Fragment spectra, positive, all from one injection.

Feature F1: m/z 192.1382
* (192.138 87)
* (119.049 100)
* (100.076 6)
Ion formula C12H18NO+; adduct and structure open. Estimated probability 1.00. It comes off at 5.7 min.

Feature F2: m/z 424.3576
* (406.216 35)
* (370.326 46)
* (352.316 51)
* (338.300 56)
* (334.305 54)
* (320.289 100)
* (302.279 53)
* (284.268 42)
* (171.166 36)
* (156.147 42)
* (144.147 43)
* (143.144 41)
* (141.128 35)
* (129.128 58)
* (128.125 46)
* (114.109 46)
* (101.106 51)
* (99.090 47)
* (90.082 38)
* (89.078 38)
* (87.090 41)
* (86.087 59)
Unassigned. It comes off at 5.6 min.

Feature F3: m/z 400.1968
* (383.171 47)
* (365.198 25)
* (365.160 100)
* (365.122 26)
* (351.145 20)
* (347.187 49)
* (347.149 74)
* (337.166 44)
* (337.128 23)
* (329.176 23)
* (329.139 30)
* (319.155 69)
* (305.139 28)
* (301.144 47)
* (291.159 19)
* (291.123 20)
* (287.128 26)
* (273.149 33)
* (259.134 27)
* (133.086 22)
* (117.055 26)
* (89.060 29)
C19H30NO8+; most likely C19H26O8 as [M+NH4]+. No structure assigned. Estimated probability 0.95. It comes off at 5.7 min.

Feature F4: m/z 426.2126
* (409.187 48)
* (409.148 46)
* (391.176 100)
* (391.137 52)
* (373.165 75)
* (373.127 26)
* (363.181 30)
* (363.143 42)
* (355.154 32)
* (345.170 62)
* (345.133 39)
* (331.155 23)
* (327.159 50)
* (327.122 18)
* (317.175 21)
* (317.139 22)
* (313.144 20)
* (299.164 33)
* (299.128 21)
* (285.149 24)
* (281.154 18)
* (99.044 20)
C21H32NO8+; most likely C21H28O8 as [M+NH4]+. No structure assigned. Estimated probability 0.97. It comes off at 5.8 min.

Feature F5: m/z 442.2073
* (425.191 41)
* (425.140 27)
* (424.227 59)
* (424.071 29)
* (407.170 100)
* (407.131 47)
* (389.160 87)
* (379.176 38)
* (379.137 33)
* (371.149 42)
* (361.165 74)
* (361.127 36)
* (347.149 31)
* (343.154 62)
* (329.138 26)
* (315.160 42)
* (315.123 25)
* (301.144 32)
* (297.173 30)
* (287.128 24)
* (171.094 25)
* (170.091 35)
Ion formula C21H32NO9+; adduct and structure open. Estimated probability 1.00. It comes off at 5.6 min.

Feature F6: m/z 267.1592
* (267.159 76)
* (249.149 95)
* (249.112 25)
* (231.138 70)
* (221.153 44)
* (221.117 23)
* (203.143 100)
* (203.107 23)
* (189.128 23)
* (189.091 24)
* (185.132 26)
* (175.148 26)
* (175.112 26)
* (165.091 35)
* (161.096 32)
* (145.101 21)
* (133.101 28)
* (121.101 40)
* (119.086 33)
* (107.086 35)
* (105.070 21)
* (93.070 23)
Ion formula C15H23O4+; adduct and structure open. Estimated probability 1.00. It comes off at 5.8 min.

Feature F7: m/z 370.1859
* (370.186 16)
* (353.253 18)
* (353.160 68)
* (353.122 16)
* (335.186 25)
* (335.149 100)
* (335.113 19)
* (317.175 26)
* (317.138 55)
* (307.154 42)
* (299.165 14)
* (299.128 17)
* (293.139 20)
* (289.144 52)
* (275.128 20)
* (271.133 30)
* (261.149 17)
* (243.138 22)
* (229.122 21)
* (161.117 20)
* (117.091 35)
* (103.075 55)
C18H28NO7+; most likely C18H24O7 as [M+NH4]+. No structure assigned. Estimated probability 0.96. It comes off at 5.8 min.

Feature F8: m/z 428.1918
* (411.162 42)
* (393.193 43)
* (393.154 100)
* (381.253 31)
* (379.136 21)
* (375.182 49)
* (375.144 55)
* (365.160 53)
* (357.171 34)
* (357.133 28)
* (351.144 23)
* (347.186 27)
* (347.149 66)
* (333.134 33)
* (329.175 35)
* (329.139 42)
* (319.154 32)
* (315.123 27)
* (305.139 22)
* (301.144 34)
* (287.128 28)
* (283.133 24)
C20H30NO9+; most likely C20H26O9 as [M+NH4]+. No structure assigned. Estimated probability 0.96. It comes off at 5.8 min.

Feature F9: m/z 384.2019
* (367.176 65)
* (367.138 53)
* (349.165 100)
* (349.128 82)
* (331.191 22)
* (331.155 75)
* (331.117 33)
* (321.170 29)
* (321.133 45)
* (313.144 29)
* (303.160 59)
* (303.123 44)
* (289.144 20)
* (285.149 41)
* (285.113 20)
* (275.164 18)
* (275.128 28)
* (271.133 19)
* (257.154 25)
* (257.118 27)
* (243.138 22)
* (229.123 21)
Peaks explained: 367.176 C19H27O7+, 349.165 C19H25O6+, 331.155 C19H23O5+, 321.133 C17H21O6+, 303.160 C18H23O4+, 303.123 C17H19O5+. C19H30NO7+; most likely C19H26O7 as [M+NH4]+. No structure assigned. Estimated probability 0.97. It comes off at 5.6 min.

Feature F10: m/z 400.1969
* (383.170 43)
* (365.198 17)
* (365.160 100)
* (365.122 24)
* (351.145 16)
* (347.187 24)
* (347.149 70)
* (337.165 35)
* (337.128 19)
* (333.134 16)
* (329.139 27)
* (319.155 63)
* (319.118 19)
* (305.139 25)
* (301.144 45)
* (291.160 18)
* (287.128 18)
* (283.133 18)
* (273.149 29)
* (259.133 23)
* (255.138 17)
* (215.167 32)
Assigned ions: 365.160 C19H25O7+, 347.149 C19H23O6+, 319.155 C18H23O5+. Ion formula C19H30NO8+; adduct and structure open. Estimated probability 1.00. It comes off at 5.6 min.

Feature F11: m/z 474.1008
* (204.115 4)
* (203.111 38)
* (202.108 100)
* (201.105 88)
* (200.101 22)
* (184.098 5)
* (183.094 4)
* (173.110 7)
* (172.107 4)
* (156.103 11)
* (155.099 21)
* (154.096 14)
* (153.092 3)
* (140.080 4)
Unknown. It comes off at 5.7 min.

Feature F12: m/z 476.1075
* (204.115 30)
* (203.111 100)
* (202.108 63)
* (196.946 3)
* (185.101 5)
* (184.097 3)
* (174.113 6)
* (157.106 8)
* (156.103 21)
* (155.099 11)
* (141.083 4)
Not annotated. It comes off at 5.7 min.

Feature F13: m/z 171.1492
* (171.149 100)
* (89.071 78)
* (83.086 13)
C9H19N2O+; most likely C9H18N2O as [M+H]+. No structure assigned. Estimated probability 0.93. It comes off at 5.6 min.
Structure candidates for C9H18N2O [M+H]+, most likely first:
- 0.08 2-amino-N-cyclohexylpropanamide, CC(N)C(=O)NC1CCCCC1
- 0.04 2-(methylamino)-N-(1-methylcyclopentyl)acetamide, CNCC(=O)NC1(C)CCCC1
- 0.04 1-Cyclohexyl-3-ethylurea, CCNC(=O)NC1CCCCC1
- 0.84 something else

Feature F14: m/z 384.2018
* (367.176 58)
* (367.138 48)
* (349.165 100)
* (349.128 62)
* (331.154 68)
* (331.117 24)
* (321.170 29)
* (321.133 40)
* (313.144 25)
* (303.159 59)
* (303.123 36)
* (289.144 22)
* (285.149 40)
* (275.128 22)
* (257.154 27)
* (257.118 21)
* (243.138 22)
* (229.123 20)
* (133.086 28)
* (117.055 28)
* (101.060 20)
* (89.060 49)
C19H30NO7+; most likely C19H26O7 as [M+NH4]+. No structure assigned. Estimated probability 0.95. It comes off at 5.8 min.

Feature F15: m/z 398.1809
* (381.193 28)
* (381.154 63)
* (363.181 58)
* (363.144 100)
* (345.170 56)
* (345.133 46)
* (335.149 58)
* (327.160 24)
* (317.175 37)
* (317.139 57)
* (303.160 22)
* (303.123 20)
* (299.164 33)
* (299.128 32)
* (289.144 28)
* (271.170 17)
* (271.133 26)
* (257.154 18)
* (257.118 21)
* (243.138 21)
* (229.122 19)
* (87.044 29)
C19H28NO8+; most likely C19H24O8 as [M+NH4]+. No structure assigned. Estimated probability 0.97. It comes off at 5.8 min.

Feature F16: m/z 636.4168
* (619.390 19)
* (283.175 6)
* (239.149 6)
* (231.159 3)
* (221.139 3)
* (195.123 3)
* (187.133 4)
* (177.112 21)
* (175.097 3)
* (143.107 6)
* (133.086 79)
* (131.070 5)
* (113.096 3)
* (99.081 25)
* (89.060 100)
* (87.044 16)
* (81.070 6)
C28H62NO14+; most likely C28H58O14 as [M+NH4]+. No structure assigned. Estimated probability 0.99. It comes off at 5.5 min.

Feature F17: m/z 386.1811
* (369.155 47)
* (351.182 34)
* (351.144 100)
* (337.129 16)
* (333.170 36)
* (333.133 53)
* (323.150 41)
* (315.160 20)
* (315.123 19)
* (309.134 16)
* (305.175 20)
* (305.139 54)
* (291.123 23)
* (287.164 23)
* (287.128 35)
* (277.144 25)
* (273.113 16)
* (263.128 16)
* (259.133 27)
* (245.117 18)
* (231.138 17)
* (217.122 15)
C18H28NO8+; most likely C18H24O8 as [M+NH4]+. No structure assigned. Estimated probability 0.98. It comes off at 5.6 min.

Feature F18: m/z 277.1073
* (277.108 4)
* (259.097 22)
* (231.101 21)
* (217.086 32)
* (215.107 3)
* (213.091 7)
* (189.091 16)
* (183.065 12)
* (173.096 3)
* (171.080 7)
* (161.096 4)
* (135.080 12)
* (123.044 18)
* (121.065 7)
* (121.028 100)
Peaks explained: 217.086 C13H13O3+, 121.028 C7H5O2+. Ion formula C15H17O5+; adduct and structure open. Estimated probability 1.00. It comes off at 5.8 min.

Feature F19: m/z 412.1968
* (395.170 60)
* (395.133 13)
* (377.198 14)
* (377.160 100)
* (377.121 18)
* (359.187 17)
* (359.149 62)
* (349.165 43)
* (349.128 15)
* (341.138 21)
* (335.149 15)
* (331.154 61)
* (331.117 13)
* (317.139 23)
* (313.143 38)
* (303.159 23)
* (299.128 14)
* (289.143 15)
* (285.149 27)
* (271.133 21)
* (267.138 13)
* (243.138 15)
C20H30NO8+; most likely C20H26O8 as [M+NH4]+. No structure assigned. Estimated probability 0.99. It comes off at 5.7 min.

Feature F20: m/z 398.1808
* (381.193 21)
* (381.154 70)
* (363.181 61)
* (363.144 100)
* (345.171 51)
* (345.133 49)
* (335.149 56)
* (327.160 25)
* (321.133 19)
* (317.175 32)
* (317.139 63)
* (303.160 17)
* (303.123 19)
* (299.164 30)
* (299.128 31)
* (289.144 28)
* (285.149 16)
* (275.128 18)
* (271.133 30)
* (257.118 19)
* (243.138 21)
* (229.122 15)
C19H28NO8+; most likely C19H24O8 as [M+NH4]+. No structure assigned. Estimated probability 0.97. It comes off at 5.7 min.

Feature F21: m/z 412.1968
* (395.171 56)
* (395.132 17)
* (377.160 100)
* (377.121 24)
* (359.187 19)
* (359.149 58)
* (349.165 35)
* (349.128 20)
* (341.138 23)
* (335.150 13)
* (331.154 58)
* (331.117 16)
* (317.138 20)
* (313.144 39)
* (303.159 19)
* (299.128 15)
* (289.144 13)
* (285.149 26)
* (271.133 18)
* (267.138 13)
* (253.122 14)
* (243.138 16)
C20H30NO8+; most likely C20H26O8 as [M+NH4]+. No structure assigned. Estimated probability 0.99. It comes off at 5.6 min.

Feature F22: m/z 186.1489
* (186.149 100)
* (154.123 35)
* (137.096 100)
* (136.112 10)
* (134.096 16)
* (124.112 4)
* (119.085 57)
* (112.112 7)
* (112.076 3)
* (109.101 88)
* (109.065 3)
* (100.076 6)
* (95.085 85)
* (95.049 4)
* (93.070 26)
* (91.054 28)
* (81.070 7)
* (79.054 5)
Ion formula C10H20NO2+; adduct and structure open. Estimated probability 1.00. It comes off at 5.8 min.

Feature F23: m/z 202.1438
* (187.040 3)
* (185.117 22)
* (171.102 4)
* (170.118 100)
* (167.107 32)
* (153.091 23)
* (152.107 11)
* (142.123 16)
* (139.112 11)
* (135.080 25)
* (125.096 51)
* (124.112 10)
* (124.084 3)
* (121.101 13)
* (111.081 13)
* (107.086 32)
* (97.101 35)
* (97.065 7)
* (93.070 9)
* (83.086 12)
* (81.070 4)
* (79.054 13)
Fragments: 170.118 C9H16NO2+, 125.096 C8H13O+. Ion formula C10H20NO3+; adduct and structure open. Estimated probability 1.00. It comes off at 5.7 min.

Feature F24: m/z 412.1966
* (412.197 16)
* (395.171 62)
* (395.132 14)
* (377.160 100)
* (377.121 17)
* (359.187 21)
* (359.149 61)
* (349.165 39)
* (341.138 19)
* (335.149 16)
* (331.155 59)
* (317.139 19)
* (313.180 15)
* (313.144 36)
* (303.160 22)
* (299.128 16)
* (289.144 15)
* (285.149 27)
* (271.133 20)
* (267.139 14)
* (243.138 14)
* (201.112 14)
C20H30NO8+; most likely C20H26O8 as [M+NH4]+. No structure assigned. Estimated probability 0.99. It comes off at 5.8 min.

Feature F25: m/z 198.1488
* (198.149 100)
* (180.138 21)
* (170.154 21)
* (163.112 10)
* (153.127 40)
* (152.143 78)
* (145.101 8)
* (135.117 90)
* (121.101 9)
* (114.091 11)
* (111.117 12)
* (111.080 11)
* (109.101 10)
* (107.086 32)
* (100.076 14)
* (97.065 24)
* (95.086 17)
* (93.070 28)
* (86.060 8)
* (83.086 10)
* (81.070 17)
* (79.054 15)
Peaks explained: 153.127 C10H17O+, 152.143 C10H18N+, 135.117 C10H15+, 107.086 C8H11+, 97.065 C6H9O+, 93.070 C7H9+. Ion formula C11H20NO2+; adduct and structure open. Estimated probability 1.00. It comes off at 5.9 min.

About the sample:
Source given for the study: environmental samples
Acquired on: Q Exactive
Study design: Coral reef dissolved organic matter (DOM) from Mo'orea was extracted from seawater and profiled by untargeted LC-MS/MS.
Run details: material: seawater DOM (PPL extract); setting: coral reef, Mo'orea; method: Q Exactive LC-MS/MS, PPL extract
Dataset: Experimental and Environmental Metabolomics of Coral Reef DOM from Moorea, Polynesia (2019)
